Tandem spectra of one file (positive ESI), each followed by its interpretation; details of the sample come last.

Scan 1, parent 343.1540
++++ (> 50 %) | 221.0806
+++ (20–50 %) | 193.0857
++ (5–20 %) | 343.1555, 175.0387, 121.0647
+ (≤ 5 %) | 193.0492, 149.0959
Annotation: Ion C20H23O5+, likely [M+H]+ of C20H22O5; structure open. RT = 682 s.
Assigned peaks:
343.1555 C20H23O5+ precursor
221.0806 C12H13O4+ loss of C8H10O
193.0857 C11H13O3+ loss of C9H10O2
193.0492 C10H9O4+ loss of C10H14O
175.0387 C10H7O3+ loss of C10H16O2
149.0959 C10H13O+ loss of C10H10O4
121.0647 C8H9O+

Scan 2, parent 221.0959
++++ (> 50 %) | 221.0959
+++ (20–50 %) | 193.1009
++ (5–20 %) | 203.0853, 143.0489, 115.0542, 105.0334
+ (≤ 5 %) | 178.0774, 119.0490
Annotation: The ion is C16H13O+. RT = 631 s.
Assigned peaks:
221.0959 C16H13O+ precursor
203.0853 C16H11+ loss of H2O
193.1009 C15H13+ loss of CO
178.0774 C14H10+•
143.0489 C10H7O+ loss of C6H6
119.0490 C8H7O+ loss of C8H6
115.0542 C9H7+ loss of C7H6O
105.0334 C7H5O+ loss of C9H8

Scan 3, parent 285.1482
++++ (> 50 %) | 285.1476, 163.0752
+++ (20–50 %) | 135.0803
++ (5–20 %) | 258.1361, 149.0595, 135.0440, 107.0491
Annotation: The ion is C18H21O3+. RT = 675 s.
Assigned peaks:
285.1476 C18H21O3+ precursor
163.0752 C10H11O2+ loss of C8H10O
149.0595 C9H9O2+ loss of C9H12O
135.0803 C9H11O+ loss of C9H10O2
135.0440 C8H7O2+ loss of C10H14O
107.0491 C7H7O+ loss of C11H14O2

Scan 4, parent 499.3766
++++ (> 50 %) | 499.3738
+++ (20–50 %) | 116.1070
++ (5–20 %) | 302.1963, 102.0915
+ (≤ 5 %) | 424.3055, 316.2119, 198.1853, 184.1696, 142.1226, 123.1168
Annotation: Ion C27H51N2O6+, likely [M+H]+ of C27H50N2O6; structure open. RT = 533 s.
Assigned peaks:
499.3738 C27H51N2O6+ precursor
424.3055 C24H42NO5+ loss of C3H9NO
316.2119 C16H30NO5+ loss of C11H21NO
302.1963 C15H28NO5+ loss of C12H23NO
198.1853 C12H24NO+
184.1696 C11H22NO+
142.1226 C8H16NO+
123.1168 C9H15+
116.1070 C6H14NO+
102.0915 C5H12NO+

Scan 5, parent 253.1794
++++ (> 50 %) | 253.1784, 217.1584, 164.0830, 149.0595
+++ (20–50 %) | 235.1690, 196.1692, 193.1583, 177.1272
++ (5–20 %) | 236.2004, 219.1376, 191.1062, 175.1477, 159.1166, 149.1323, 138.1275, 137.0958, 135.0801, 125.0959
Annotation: Ion C15H25O3+, likely [M+H]+ of C15H24O3; structure open. RT = 437 s.
Assigned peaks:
253.1784 C15H25O3+ precursor
235.1690 C15H23O2+ loss of H2O
219.1376 C14H19O2+ loss of CH6O
217.1584 C15H21O+ loss of 2 H2O
193.1583 C13H21O+ loss of C2H4O2
191.1062 C12H15O2+ loss of C3H10O
177.1272 C12H17O+ loss of C3H8O2
175.1477 C13H19+ loss of C2H6O3
164.0830 C10H12O2+•
159.1166 C12H15+ loss of C3H10O3
149.1323 C11H17+ loss of C4H8O3
137.0958 C9H13O+ loss of C6H12O2
135.0801 C9H11O+ loss of C6H14O2
125.0959 C8H13O+ loss of C7H12O2

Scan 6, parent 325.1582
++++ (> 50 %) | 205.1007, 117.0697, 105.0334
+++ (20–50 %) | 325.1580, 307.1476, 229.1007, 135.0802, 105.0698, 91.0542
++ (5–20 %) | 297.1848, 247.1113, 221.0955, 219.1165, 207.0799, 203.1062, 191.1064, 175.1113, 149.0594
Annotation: The ion is C24H21O+. RT = 801 s.
Assigned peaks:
325.1580 C24H21O+ precursor
307.1476 C24H19+ loss of H2O
247.1113 C18H15O+ loss of C6H6
229.1007 C18H13+ loss of C6H8O
221.0955 C16H13O+ loss of C8H8
219.1165 C17H15+ loss of C7H6O
207.0799 C15H11O+ loss of C9H10
205.1007 C16H13+ loss of C8H8O
175.1113 C12H15O+ loss of C12H6
135.0802 C9H11O+ loss of C15H10
117.0697 C9H9+
105.0698 C8H9+
105.0334 C7H5O+
91.0542 C7H7+

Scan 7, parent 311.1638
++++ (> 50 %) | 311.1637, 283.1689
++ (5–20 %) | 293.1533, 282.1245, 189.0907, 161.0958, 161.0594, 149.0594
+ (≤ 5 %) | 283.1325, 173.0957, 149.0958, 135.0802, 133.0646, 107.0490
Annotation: The ion is C20H23O3+. RT = 690 s.
Assigned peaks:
311.1637 C20H23O3+ precursor
293.1533 C20H21O2+ loss of H2O
283.1689 C19H23O2+ loss of CO
283.1325 C18H19O3+ loss of C2H4
282.1245 C18H18O3+•
189.0907 C12H13O2+ loss of C8H10O
173.0957 C12H13O+ loss of C8H10O2
161.0958 C11H13O+ loss of C9H10O2
161.0594 C10H9O2+ loss of C10H14O
149.0958 C10H13O+ loss of C10H10O2
149.0594 C9H9O2+ loss of C11H14O
135.0802 C9H11O+ loss of C11H12O2
133.0646 C9H9O+ loss of C11H14O2
107.0490 C7H7O+

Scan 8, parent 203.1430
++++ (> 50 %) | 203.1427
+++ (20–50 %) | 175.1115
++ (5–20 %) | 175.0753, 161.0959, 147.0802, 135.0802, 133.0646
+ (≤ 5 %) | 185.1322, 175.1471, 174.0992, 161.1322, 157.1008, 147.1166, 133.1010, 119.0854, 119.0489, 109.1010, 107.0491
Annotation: The ion is C14H19O+. RT = 580 s.
Assigned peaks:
203.1427 C14H19O+ precursor
185.1322 C14H17+ loss of H2O
175.1471 C13H19+ loss of CO
175.1115 C12H15O+ loss of C2H4
161.1322 C12H17+ loss of C2H2O
161.0959 C11H13O+ loss of C3H6
157.1008 C12H13+ loss of C2H6O
147.1166 C11H15+ loss of C3H4O
147.0802 C10H11O+ loss of C4H8
135.0802 C9H11O+ loss of C5H8
133.1010 C10H13+ loss of C4H6O
133.0646 C9H9O+ loss of C5H10
119.0854 C9H11+ loss of C5H8O
119.0489 C8H7O+ loss of C6H12
109.1010 C8H13+ loss of C6H6O
107.0491 C7H7O+ loss of C7H12

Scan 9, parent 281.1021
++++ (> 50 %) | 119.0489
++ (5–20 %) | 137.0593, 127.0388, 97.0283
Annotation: The ion is C14H17O6+. RT = 459 s.
Assigned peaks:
137.0593 C8H9O2+ loss of C6H8O4
127.0388 C6H7O3+ loss of C8H10O3
119.0489 C8H7O+ loss of C6H10O5
97.0283 C5H5O2+ loss of C9H12O4

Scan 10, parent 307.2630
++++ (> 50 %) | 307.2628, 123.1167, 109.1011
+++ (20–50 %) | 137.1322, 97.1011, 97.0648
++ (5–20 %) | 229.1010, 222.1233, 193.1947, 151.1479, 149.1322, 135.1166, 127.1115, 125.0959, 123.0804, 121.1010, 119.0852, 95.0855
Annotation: Ion C20H35O2+, likely [M+H]+ of C20H34O2; structure open. RT = 776 s.
Assigned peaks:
307.2628 C20H35O2+ precursor
193.1947 C14H25+ loss of C6H10O2
151.1479 C11H19+ loss of C9H16O2
149.1322 C11H17+ loss of C9H18O2
137.1322 C10H17+ loss of C10H18O2
135.1166 C10H15+ loss of C10H20O2
127.1115 C8H15O+ loss of C12H20O
125.0959 C8H13O+ loss of C12H22O
123.1167 C9H15+ loss of C11H20O2
123.0804 C8H11O+ loss of C12H24O
121.1010 C9H13+ loss of C11H22O2
119.0852 C9H11+ loss of C11H24O2
109.1011 C8H13+ loss of C12H22O2
97.1011 C7H13+
97.0648 C6H9O+
95.0855 C7H11+

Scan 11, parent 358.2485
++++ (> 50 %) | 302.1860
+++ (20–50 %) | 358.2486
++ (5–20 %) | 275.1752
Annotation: Ion C21H32N3O2+, likely [M+H]+ of C21H31N3O2; structure open. RT = 478 s.
Assigned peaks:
358.2486 C21H32N3O2+ precursor
302.1860 C17H24N3O2+ loss of C4H8
275.1752 C16H23N2O2+ loss of C5H9N

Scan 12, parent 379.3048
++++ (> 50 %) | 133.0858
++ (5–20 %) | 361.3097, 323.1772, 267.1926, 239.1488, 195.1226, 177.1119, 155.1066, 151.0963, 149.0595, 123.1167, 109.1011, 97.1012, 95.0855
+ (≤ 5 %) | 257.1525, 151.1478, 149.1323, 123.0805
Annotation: Ion C20H43O6+, likely [M+H]+ of C20H42O6; structure open. Likely class: Organooxygen compounds. RT = 903 s.
Possible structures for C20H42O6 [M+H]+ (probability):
2-[2-[2-[2-(2-decoxyethoxy)ethoxy]ethoxy]ethoxy]ethanol, CCCCCCCCCCOCCOCCOCCOCCOCCO, p=0.38
CCCCCCC(C)CCOCCOCCOCCOCCOCCO, p=0.03
none of these, p=0.59
Assigned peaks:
239.1488 C10H23O6+ loss of C10H20
195.1226 C8H19O5+ loss of C12H24O
177.1119 C8H17O4+
155.1066 C9H15O2+
151.1478 C11H19+
151.0963 C6H15O4+
149.1323 C11H17+
133.0858 C6H13O3+
123.1167 C9H15+
123.0805 C8H11O+
109.1011 C8H13+
97.1012 C7H13+
95.0855 C7H11+

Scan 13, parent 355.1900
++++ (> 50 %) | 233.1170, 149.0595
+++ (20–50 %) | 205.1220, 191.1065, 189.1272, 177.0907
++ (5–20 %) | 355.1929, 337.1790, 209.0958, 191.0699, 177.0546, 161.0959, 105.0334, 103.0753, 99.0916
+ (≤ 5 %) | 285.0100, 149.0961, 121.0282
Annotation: The ion is C22H27O4+. RT = 764 s.
Assigned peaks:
355.1929 C22H27O4+ precursor
337.1790 C22H25O3+ loss of H2O
233.1170 C14H17O3+ loss of C8H10O
209.0958 C15H13O+ loss of C7H14O3
205.1220 C13H17O2+ loss of C9H10O2
191.1065 C12H15O2+ loss of C10H12O2
191.0699 C11H11O3+ loss of C11H16O
189.1272 C13H17O+ loss of C9H10O3
177.0907 C11H13O2+ loss of C11H14O2
177.0546 C10H9O3+ loss of C12H18O
161.0959 C11H13O+ loss of C11H14O3
149.0961 C10H13O+
149.0595 C9H9O2+
121.0282 C7H5O2+
105.0334 C7H5O+
103.0753 C5H11O2+

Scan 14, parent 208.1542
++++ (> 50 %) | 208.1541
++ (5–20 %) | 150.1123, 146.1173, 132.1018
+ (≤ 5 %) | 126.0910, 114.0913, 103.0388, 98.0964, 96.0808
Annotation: The ion is C9H22NO4+. RT = 207 s.
Possible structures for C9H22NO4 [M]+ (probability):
tris(2-hydroxyethyl)-(2-hydroxypropyl)azanium, CC(O)C[N+](CCO)(CCO)CCO, p=0.19
tris(2-hydroxyethyl)-(3-hydroxypropyl)azanium, OCCC[N+](CCO)(CCO)CCO, p=0.09
none of these, p=0.72
Assigned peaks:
208.1541 C9H22NO4+ precursor
150.1123 C6H16NO3+ loss of C3H6O
146.1173 C7H16NO2+ loss of C2H6O2
132.1018 C6H14NO2+ loss of C3H8O2
126.0910 C7H12NO+ loss of C2H10O3
114.0913 C6H12NO+ loss of C3H10O3
103.0388 C4H7O3+ loss of C5H15NO
98.0964 C6H12N+ loss of C3H10O4
96.0808 C6H10N+ loss of C3H12O4

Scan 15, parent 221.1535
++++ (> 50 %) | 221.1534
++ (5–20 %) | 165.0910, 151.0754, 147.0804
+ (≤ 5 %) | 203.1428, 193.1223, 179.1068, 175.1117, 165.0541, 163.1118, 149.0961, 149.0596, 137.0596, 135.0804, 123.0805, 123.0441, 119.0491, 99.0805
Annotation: Ion C14H21O2+, likely [M+H]+ of C14H20O2; structure open. Likely class: Organooxygen compounds. RT = 814 s.
Assigned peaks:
221.1534 C14H21O2+ precursor
203.1428 C14H19O+ loss of H2O
193.1223 C12H17O2+ loss of C2H4
179.1068 C11H15O2+ loss of C3H6
175.1117 C12H15O+ loss of C2H6O
165.0910 C10H13O2+ loss of C4H8
163.1118 C11H15O+ loss of C3H6O
151.0754 C9H11O2+ loss of C5H10
149.0961 C10H13O+ loss of C4H8O
149.0596 C9H9O2+ loss of C5H12
147.0804 C10H11O+ loss of C4H10O
137.0596 C8H9O2+ loss of C6H12
135.0804 C9H11O+ loss of C5H10O
123.0805 C8H11O+ loss of C6H10O
123.0441 C7H7O2+ loss of C7H14
119.0491 C8H7O+ loss of C6H14O
99.0805 C6H11O+ loss of C8H10O

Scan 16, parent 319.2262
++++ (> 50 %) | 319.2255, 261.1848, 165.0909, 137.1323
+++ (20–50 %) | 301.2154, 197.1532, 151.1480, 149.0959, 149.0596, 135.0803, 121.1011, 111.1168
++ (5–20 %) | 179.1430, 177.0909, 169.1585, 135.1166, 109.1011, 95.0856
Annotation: The ion is C20H31O3+. RT = 933 s.
Assigned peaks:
319.2255 C20H31O3+ precursor
301.2154 C20H29O2+ loss of H2O
261.1848 C17H25O2+ loss of C3H6O
197.1532 C12H21O2+ loss of C8H10O
179.1430 C12H19O+ loss of C8H12O2
177.0909 C11H13O2+ loss of C9H18O
169.1585 C11H21O+ loss of C9H10O2
165.0909 C10H13O2+ loss of C10H18O
151.1480 C11H19+ loss of C9H12O3
149.0959 C10H13O+ loss of C10H18O2
149.0596 C9H9O2+ loss of C11H22O
137.1323 C10H17+ loss of C10H14O3
135.1166 C10H15+ loss of C10H16O3
135.0803 C9H11O+ loss of C11H20O2
121.1011 C9H13+ loss of C11H18O3
111.1168 C8H15+
109.1011 C8H13+
95.0856 C7H11+

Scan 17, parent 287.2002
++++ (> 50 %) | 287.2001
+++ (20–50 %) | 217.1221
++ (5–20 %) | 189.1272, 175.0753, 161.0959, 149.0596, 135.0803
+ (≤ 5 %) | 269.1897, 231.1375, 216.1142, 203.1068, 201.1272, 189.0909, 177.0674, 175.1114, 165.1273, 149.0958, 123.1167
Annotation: The ion is C19H27O2+. RT = 918 s.
Assigned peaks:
287.2001 C19H27O2+ precursor
269.1897 C19H25O+ loss of H2O
231.1375 C15H19O2+ loss of C4H8
217.1221 C14H17O2+ loss of C5H10
216.1142 C14H16O2+•
203.1068 C13H15O2+ loss of C6H12
201.1272 C14H17O+ loss of C5H10O
189.1272 C13H17O+ loss of C6H10O
189.0909 C12H13O2+ loss of C7H14
175.1114 C12H15O+ loss of C7H12O
175.0753 C11H11O2+ loss of C8H16
165.1273 C11H17O+ loss of C8H10O
161.0959 C11H13O+ loss of C8H14O
149.0958 C10H13O+ loss of C9H14O
149.0596 C9H9O2+ loss of C10H18
135.0803 C9H11O+ loss of C10H16O
123.1167 C9H15+ loss of C10H12O2

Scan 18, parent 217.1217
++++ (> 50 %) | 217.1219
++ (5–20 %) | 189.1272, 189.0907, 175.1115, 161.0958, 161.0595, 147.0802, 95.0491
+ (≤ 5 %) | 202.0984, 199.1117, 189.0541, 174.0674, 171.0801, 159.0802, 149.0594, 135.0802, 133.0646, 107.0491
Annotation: The ion is C14H17O2+. RT = 526 s.
Assigned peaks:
217.1219 C14H17O2+ precursor
199.1117 C14H15O+ loss of H2O
189.1272 C13H17O+ loss of CO
189.0907 C12H13O2+ loss of C2H4
175.1115 C12H15O+ loss of C2H2O
174.0674 C11H10O2+•
171.0801 C12H11O+ loss of C2H6O
161.0958 C11H13O+ loss of C3H4O
161.0595 C10H9O2+ loss of C4H8
159.0802 C11H11O+ loss of C3H6O
149.0594 C9H9O2+ loss of C5H8
147.0802 C10H11O+ loss of C4H6O
135.0802 C9H11O+ loss of C5H6O
133.0646 C9H9O+ loss of C5H8O
107.0491 C7H7O+ loss of C7H10O
95.0491 C6H7O+ loss of C8H10O

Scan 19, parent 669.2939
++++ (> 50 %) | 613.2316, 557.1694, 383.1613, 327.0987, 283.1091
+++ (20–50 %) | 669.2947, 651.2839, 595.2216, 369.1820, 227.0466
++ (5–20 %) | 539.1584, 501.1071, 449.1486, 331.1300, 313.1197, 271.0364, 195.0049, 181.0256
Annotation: Best formula C36H42F2N2O8 as [M+H]+; not identified further. RT = 178 s.
Assigned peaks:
669.2947 C36H43F2N2O8+ precursor
651.2839 C36H41F2N2O7+ loss of H2O
613.2316 C32H35F2N2O8+ loss of C4H8
595.2216 C32H33F2N2O7+ loss of C4H10O
557.1694 C28H27F2N2O8+ loss of C8H16
539.1584 C28H25F2N2O7+ loss of C8H18O
501.1071 C24H19F2N2O8+ loss of C12H24
181.0256 C4H6FN2O5+

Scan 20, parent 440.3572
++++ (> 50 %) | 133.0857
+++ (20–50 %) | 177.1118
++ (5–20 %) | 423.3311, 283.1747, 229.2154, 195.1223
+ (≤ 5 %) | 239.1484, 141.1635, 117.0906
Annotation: Ion C22H50NO7+, likely [M+NH4]+ of C22H46O7; structure open. RT = 884 s.
Possible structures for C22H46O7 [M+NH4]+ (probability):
CCCCCCCCCCOCCOCCOCCOCCOCCOCCO, p=0.48
CC(C)CCCCCCCOCCOCCOCCOCCOCCOCCO, p=0.05
none of these, p=0.47
Assigned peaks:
423.3311 C22H47O7+ loss of NH3
283.1747 C12H27O7+ loss of C10H23N
239.1484 C10H23O6+
229.2154 C14H29O2+
195.1223 C8H19O5+
177.1118 C8H17O4+
141.1635 C10H21+
133.0857 C6H13O3+
117.0906 C6H13O2+

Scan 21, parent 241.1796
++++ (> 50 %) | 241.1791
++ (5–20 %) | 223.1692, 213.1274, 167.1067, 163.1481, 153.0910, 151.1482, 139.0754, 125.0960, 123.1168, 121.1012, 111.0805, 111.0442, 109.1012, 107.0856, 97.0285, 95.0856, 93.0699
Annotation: The ion is C14H25O3+. RT = 545 s.
Assigned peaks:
241.1791 C14H25O3+ precursor
223.1692 C14H23O2+ loss of H2O
167.1067 C10H15O2+ loss of C4H10O
163.1481 C12H19+ loss of C2H6O3
153.0910 C9H13O2+ loss of C5H12O
151.1482 C11H19+ loss of C3H6O3
139.0754 C8H11O2+ loss of C6H14O
125.0960 C8H13O+ loss of C6H12O2
123.1168 C9H15+ loss of C5H10O3
121.1012 C9H13+ loss of C5H12O3
111.0805 C7H11O+ loss of C7H14O2
111.0442 C6H7O2+ loss of C8H18O
109.1012 C8H13+ loss of C6H12O3
107.0856 C8H11+ loss of C6H14O3
97.0285 C5H5O2+ loss of C9H20O
95.0856 C7H11+ loss of C7H14O3
93.0699 C7H9+ loss of C7H16O3

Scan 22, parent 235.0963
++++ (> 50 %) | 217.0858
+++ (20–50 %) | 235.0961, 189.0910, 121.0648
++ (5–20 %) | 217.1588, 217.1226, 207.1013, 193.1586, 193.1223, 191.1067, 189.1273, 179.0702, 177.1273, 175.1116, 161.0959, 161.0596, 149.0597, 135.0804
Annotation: Ion C13H15O4+, likely [M+H]+ of C13H14O4; structure open. RT = 343 s.
Assigned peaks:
235.0961 C13H15O4+ precursor
217.0858 C13H13O3+ loss of H2O
207.1013 C12H15O3+ loss of CO
191.1067 C12H15O2+ loss of CO2
189.0910 C12H13O2+ loss of CH2O2
179.0702 C10H11O3+ loss of C3H4O
161.0959 C11H13O+ loss of C2H2O3
161.0596 C10H9O2+ loss of C3H6O2
149.0597 C9H9O2+ loss of C4H6O2
135.0804 C9H11O+ loss of C4H4O3
121.0648 C8H9O+ loss of C5H6O3

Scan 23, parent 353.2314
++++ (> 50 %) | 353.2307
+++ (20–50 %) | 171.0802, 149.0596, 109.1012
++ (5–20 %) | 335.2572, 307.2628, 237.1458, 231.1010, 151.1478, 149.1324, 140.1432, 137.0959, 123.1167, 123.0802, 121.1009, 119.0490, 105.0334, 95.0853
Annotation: The ion is C20H33O5+. RT = 547 s.
Assigned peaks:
353.2307 C20H33O5+ precursor
171.0802 C12H11O+ loss of C8H22O4
151.1478 C11H19+
149.1324 C11H17+
149.0596 C9H9O2+
137.0959 C9H13O+
123.1167 C9H15+
123.0802 C8H11O+
121.1009 C9H13+
119.0490 C8H7O+
109.1012 C8H13+
105.0334 C7H5O+
95.0853 C7H11+

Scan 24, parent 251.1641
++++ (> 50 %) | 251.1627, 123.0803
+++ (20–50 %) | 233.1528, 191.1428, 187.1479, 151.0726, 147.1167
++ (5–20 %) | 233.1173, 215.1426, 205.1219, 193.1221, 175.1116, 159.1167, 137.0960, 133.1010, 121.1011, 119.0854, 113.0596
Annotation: Ion C15H23O3+, likely [M+H]+ of C15H22O3; structure open. RT = 304 s.
Assigned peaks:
251.1627 C15H23O3+ precursor
233.1528 C15H21O2+ loss of H2O
215.1426 C15H19O+ loss of 2 H2O
205.1219 C13H17O2+ loss of C2H6O
193.1221 C12H17O2+ loss of C3H6O
191.1428 C13H19O+ loss of C2H4O2
187.1479 C14H19+ loss of CH2O2 + H2O
175.1116 C12H15O+ loss of C3H8O2
159.1167 C12H15+ loss of C3H8O3
147.1167 C11H15+ loss of C4H8O3
137.0960 C9H13O+ loss of C6H10O2
133.1010 C10H13+ loss of C5H10O3
123.0803 C8H11O+ loss of C7H12O2
121.1011 C9H13+ loss of C6H10O3
119.0854 C9H11+ loss of C6H12O3
113.0596 C6H9O2+ loss of C9H14O

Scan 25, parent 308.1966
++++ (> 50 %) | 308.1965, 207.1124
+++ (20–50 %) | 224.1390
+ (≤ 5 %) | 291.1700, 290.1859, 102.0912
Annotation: The ion is C16H26N3O3+. RT = 633 s.
Assigned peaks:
308.1965 C16H26N3O3+ precursor
291.1700 C16H23N2O3+ loss of NH3
290.1859 C16H24N3O2+ loss of H2O
224.1390 C11H18N3O2+ loss of C5H8O
207.1124 C11H15N2O2+ loss of C5H11NO
102.0912 C5H12NO+

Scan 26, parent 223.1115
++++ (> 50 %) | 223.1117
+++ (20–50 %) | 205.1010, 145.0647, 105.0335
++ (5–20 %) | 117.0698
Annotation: Ion C16H15O+, likely [M+H]+ of C16H14O; structure open. RT = 593 s.
Possible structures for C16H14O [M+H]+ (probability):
Dypnone, CC(=CC(=O)c1ccccc1)c1ccccc1, p=0.27
2-methyl-1,3-diphenylprop-2-en-1-one, CC(=Cc1ccccc1)C(=O)c1ccccc1, p=0.04
none of these, p=0.69
Assigned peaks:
223.1117 C16H15O+ precursor
205.1010 C16H13+ loss of H2O
145.0647 C10H9O+ loss of C6H6
117.0698 C9H9+ loss of C7H6O
105.0335 C7H5O+ loss of C9H10

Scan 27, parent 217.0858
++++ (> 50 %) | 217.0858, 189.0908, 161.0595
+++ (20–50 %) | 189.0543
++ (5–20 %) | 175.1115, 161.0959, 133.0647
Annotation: The ion is C13H13O3+. RT = 342 s.
Assigned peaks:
217.0858 C13H13O3+ precursor
189.0908 C12H13O2+ loss of CO
189.0543 C11H9O3+ loss of C2H4
161.0959 C11H13O+ loss of C2O2
161.0595 C10H9O2+ loss of C3H4O
133.0647 C9H9O+ loss of C4H4O2

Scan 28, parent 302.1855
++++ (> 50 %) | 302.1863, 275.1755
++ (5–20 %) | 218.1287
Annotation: Ion C17H24N3O2+, likely [M+H]+ of C17H23N3O2; structure open. RT = 475 s.
Assigned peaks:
302.1863 C17H24N3O2+ precursor
275.1755 C16H23N2O2+ loss of HCN
218.1287 C12H16N3O+ loss of C5H8O

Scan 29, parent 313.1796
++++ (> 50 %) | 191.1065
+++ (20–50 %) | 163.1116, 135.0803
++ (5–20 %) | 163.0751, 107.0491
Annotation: The ion is C20H25O3+. RT = 878 s.
Assigned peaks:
191.1065 C12H15O2+ loss of C8H10O
163.1116 C11H15O+ loss of C9H10O2
163.0751 C10H11O2+ loss of C10H14O
135.0803 C9H11O+ loss of C11H14O2
107.0491 C7H7O+

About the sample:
Source: Homo sapiens
Acquired on: LTQ Orbitrap Velos
Preparation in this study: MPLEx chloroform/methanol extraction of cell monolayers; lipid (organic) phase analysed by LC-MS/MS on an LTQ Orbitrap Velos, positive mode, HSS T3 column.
Sample metadata: method: lipidomics LC-MS/MS positive mode, HSS T3 column, LTQ Orbitrap Velos; treatment: icMERS-CoV infection; material: primary human airway epithelial cells; time: 48 h
Study: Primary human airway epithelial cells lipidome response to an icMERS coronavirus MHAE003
